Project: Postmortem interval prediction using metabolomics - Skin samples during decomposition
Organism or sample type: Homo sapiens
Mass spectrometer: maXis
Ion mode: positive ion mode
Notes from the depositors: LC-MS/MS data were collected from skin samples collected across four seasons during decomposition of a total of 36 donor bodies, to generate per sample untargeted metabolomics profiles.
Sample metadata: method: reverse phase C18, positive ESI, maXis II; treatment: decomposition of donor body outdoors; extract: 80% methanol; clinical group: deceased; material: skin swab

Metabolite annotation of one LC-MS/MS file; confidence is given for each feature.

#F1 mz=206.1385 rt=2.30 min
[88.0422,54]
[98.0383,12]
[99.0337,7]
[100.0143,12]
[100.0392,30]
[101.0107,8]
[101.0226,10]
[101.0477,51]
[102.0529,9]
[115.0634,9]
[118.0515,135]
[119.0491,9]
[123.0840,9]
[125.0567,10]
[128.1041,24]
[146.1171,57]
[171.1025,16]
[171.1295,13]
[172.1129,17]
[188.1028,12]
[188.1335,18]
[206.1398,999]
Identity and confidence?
Composition C9H20NO4+; not identified further.
Fragment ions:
  100.0392 C4H6NO2+
  101.0226 C4H5O3+
  118.0515 C4H8NO3+ (loss of C5H12O)
  146.1171 C7H16NO2+ (loss of C2H4O2)
  171.1025 C9H15O3+ (loss of H2O + NH3)
  206.1398 C9H20NO4+ precursor

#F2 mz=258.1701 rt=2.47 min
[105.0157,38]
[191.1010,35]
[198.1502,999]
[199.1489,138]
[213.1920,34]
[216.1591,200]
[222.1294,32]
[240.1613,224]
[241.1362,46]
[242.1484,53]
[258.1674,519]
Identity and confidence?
Likely formula C13H23NO4 ([M+H]+, ion C13H24NO4+).
Fragment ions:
  198.1502 C11H20NO2+ (loss of C2H4O2)
  216.1591 C11H22NO3+ (loss of C2H2O)
  240.1613 C13H22NO3+ (loss of H2O)
  258.1674 C13H24NO4+ precursor

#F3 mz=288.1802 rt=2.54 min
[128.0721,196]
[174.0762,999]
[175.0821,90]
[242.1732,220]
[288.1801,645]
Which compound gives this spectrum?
Likely formula C14H25NO5 ([M+H]+, ion C14H26NO5+). Class: Carboxylic acids and derivatives.
Fragment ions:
  128.0721 C6H10NO2+
  174.0762 C7H12NO4+
  242.1732 C13H24NO3+ (loss of CH2O2)
  288.1801 C14H26NO5+ precursor
